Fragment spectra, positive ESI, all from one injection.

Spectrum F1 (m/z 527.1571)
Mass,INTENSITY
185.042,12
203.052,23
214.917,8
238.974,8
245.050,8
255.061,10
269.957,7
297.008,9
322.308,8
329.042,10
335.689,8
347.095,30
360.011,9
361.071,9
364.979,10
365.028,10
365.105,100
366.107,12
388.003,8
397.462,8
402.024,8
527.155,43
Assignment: The ion is C18H32NaO16+. Likely class: Organooxygen compounds. Confidence 1.00. Retention 0.3 min.
Peaks: m/z 203.052 C6H12NaO6+ | m/z 245.050 C6H13O10+ | m/z 297.008 C8H9O12+ | m/z 361.071 C12H18NaO11+ (loss of C6H14O5) | m/z 365.105 C12H22NaO11+ (loss of C6H10O5) | m/z 527.155 precursor

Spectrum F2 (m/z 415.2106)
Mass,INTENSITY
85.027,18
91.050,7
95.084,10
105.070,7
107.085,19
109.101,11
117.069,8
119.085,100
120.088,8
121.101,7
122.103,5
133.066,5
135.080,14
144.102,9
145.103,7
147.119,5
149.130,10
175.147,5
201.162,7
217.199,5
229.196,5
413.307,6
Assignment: The ion is C24H31O6+. Confidence 0.99. Retention 3.1 min.
Chance of each structure: Gelomulide O, CC(=O)OC1CC(OC(C)=O)C2(C)C(CCC34OC3C3=C(C)C(=O)OC3CC42)C1(C)C as [M+H-H2O]+ (10%) | Dimethyldibenzylidene sorbitol, Cc1ccc(C2OC3COC(c4ccc(C)c(C)c4)OC3C(C(O)CO)O2)cc1C as [M+H]+ (5%) | not listed (85%)
Peaks: m/z 85.027 C4H5O2+ | m/z 105.070 C8H9+ | m/z 107.085 C8H11+ | m/z 109.101 C8H13+ | m/z 117.069 C9H9+ | m/z 119.085 C9H11+ | m/z 121.101 C9H13+ | m/z 135.080 C9H11O+ | m/z 175.147 C13H19+ | m/z 201.162 C15H21+

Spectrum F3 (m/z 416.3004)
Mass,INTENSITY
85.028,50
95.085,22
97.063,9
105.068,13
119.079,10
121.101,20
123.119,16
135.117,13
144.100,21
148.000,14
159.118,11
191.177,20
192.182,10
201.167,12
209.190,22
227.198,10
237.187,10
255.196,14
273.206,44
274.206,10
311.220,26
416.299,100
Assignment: [M+H]+ of CAR 15:1;O2, C22H41NO6 (rule-based lipid annotation). The places of the oxygens and of any double bond are not determined. Retention 2.5 min.
Peaks: m/z 85.028 C4H5O2+ | m/z 95.085 C7H11+ | m/z 105.068 C8H9+ | m/z 121.101 C9H13+ | m/z 135.117 C10H15+ | m/z 144.100 C7H14NO2+ | m/z 209.190 C14H25O+ | m/z 273.206 C15H29O4+ (loss of C7H13NO2) | m/z 311.220 C18H31O4+ (loss of C4H11NO2) | m/z 416.299 precursor

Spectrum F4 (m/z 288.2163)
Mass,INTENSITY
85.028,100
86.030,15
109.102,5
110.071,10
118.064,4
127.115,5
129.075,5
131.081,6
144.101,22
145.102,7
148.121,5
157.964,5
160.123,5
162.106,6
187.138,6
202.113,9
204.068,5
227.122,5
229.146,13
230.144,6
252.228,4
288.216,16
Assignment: The ion is C15H30NO4+. Confidence 1.00. Retention 2.3 min.
Peaks: m/z 85.028 C4H5O2+ | m/z 118.064 C8H8N+ (loss of C7H22O4) | m/z 144.101 C7H14NO2+ (loss of C8H16O2) | m/z 288.216 precursor

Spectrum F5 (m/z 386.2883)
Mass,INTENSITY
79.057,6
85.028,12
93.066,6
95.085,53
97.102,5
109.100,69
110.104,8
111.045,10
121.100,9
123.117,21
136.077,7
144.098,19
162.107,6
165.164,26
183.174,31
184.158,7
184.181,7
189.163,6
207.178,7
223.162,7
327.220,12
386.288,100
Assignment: The ion is C21H40NO5+. Confidence 1.00. Retention 2.7 min.
Peaks: m/z 85.028 C4H5O2+ | m/z 95.085 C7H11+ | m/z 97.102 C7H13+ | m/z 109.100 C8H13+ | m/z 121.100 C9H13+ | m/z 123.117 C9H15+ | m/z 183.174 C12H23O+ | m/z 189.163 C14H21+ (loss of C7H19NO5) | m/z 386.288 precursor

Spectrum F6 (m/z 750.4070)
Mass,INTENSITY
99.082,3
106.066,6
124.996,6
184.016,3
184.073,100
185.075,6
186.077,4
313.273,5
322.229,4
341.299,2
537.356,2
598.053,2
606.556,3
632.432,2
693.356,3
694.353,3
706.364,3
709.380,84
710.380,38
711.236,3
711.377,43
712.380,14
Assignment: Not annotated. Retention 6.8 min.

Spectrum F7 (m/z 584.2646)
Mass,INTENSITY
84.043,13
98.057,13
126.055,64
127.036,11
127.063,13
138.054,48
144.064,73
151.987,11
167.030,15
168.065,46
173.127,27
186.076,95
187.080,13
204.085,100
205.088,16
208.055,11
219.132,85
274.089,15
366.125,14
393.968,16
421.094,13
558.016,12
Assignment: Likely formula C23H41N3O14 ([M+H]+, ion C23H42N3O14+). Confidence 0.92. Retention 0.5 min.
Peaks: m/z 84.043 C4H6NO+ | m/z 126.055 C6H8NO2+ | m/z 138.054 C7H8NO2+ | m/z 144.064 C6H10NO3+ | m/z 168.065 C8H10NO3+ | m/z 173.127 C8H17N2O2+ | m/z 186.076 C8H12NO4+ | m/z 204.085 C8H14NO5+ | m/z 208.055 C5H10N3O6+ | m/z 219.132 C9H19N2O4+ | m/z 366.125 C13H22N2O10+•

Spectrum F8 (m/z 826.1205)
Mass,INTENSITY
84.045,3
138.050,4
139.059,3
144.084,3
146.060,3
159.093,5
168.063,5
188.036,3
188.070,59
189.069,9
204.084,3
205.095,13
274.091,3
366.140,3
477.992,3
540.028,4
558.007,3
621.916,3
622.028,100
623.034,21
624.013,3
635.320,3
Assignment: Not annotated. Retention 1.2 min.

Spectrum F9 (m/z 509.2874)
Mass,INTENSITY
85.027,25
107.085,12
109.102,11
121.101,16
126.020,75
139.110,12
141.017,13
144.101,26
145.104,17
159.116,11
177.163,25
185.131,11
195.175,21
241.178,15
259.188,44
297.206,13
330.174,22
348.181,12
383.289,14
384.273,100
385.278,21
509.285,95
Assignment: Likely formula C23H44N2O8S ([M+H]+, ion C23H45N2O8S+). Confidence 0.92. Retention 2.2 min.
Chance of each structure for C23H44N2O8S [M+H]+: C[N+](C)(C)CC(CC(=O)[O-])OC(=O)CCCCCCCCCCCCC(=O)NCCS(=O)(=O)O (in silico) (22%) | not listed (78%)
Peaks: m/z 85.027 C4H5O2+ | m/z 107.085 C8H11+ | m/z 109.102 C8H13+ | m/z 121.101 C9H13+ | m/z 139.110 C9H15O+ | m/z 141.017 C6H5O4+ | m/z 144.101 C7H14NO2+ | m/z 145.104 C8H17S+ | m/z 159.116 C12H15+ | m/z 177.163 C13H21+ | m/z 185.131 C14H17+ | m/z 241.178 C14H25O3+ | m/z 259.188 C14H27O4+ | m/z 348.181 C16H30NO5S+ (loss of C7H15NO3) | m/z 383.289 C21H39N2O4+ (loss of C2H6O4S) | m/z 384.273 C21H38NO5+ (loss of C2H7NO3S) | m/z 509.285 precursor

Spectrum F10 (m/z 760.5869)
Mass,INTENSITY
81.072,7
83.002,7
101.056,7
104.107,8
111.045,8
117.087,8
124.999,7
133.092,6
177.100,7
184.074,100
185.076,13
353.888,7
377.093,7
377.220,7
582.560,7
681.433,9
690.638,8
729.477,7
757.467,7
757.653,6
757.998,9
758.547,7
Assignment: Lipid: PC 34:1 (C42H82NO8P, [M+H]+). Retention 7.7 min.
Peaks: m/z 104.107 C5H14NO+ | m/z 124.999 C2H6O4P+ | m/z 582.560 C40H72NO+ (loss of C2H11O7P)

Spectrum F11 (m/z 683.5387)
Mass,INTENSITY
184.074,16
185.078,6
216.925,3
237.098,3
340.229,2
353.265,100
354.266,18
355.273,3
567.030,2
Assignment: The ion is C38H76NaO8+. Confidence 0.95. Retention 5.3 min.
Peaks: m/z 353.265 C19H38NaO4+

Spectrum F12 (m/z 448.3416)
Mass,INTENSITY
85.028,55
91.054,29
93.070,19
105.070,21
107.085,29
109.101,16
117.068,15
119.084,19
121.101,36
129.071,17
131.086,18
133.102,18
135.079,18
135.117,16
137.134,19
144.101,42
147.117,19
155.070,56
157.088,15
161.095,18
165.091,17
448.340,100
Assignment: The ion is C27H46NO4+. Confidence 0.99. Retention 3.8 min.
Peaks: m/z 85.028 C4H5O2+ | m/z 91.054 C7H7+ | m/z 93.070 C7H9+ | m/z 105.070 C8H9+ | m/z 107.085 C8H11+ | m/z 109.101 C8H13+ | m/z 119.084 C9H11+ | m/z 121.101 C9H13+ | m/z 135.079 C9H11O+ | m/z 135.117 C10H15+ | m/z 144.101 C7H14NO2+ | m/z 147.117 C11H15+ | m/z 155.070 C8H11O3+ | m/z 157.088 C11H11N+• | m/z 161.095 C11H13O+ | m/z 165.091 C10H13O2+ | m/z 448.340 precursor

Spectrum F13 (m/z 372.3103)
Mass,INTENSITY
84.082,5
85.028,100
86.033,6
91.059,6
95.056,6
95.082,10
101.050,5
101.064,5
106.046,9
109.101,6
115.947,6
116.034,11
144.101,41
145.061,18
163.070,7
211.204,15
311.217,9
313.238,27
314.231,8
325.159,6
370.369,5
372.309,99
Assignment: The ion is C21H42NO4+. Confidence 0.99. Retention 3.4 min.
Peaks: m/z 85.028 C4H5O2+ | m/z 109.101 C8H13+ | m/z 116.034 C4H6NO3+ | m/z 144.101 C7H14NO2+ | m/z 211.204 C14H27O+ (loss of C7H15NO3) | m/z 314.231 C17H32NO4+ (loss of C4H10) | m/z 372.309 precursor

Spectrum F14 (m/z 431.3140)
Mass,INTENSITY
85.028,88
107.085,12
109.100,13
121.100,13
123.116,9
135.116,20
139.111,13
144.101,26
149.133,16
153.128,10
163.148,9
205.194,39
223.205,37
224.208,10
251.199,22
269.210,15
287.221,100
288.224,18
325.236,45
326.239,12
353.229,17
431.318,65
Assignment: Ion formula probably C27H43O4+. Confidence 0.65. Retention 2.6 min.
Peaks: m/z 85.028 C4H5O2+ | m/z 107.085 C8H11+ | m/z 109.100 C8H13+ | m/z 121.100 C9H13+ | m/z 123.116 C9H15+ | m/z 135.116 C10H15+ | m/z 139.111 C9H15O+ | m/z 149.133 C11H17+ | m/z 153.128 C10H17O+ | m/z 163.148 C12H19+ | m/z 205.194 C15H25+ | m/z 223.205 C15H27O+ | m/z 251.199 C16H27O2+ (loss of C11H16O2) | m/z 269.210 C16H29O3+ (loss of C11H14O) | m/z 287.221 C16H31O4+ (loss of C11H12) | m/z 325.236 C19H33O4+ (loss of C8H10) | m/z 431.318 precursor

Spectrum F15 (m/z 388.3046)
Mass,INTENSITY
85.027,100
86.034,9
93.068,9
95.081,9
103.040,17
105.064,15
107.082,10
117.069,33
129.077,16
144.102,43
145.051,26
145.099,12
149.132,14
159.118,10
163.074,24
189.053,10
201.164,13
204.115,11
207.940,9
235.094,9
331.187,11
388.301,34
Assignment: CAR 14:0;O, C21H41NO5, [M+H]+; acylcarnitine by its class-specific fragments. Only the carbons, unsaturation and extra oxygens of the chain are known. Retention 2.9 min.
Peaks: m/z 93.068 C7H9+ | m/z 117.069 C9H9+ | m/z 149.132 C11H17+ | m/z 201.164 C15H21+ (loss of C6H21NO5) | m/z 388.301 precursor

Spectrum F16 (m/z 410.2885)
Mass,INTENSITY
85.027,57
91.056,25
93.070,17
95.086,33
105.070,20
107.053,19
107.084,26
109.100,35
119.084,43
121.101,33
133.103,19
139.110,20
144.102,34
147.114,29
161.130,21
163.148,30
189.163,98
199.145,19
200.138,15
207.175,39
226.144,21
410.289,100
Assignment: Lipid: CAR 16:3;O (C23H39NO5, [M+H]+). Retention 2.8 min.
Peaks: m/z 85.027 C4H5O2+ | m/z 93.070 C7H9+ | m/z 95.086 C7H11+ | m/z 107.084 C8H11+ | m/z 109.100 C8H13+ | m/z 119.084 C9H11+ | m/z 121.101 C9H13+ | m/z 163.148 C12H19+ | m/z 189.163 C14H21+ | m/z 410.289 precursor

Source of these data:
Source: Mus musculus
Mass spectrometer: impact
Sample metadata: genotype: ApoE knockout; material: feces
Dataset: ApoE-Knockout Mice Hypoxia Antibiotics
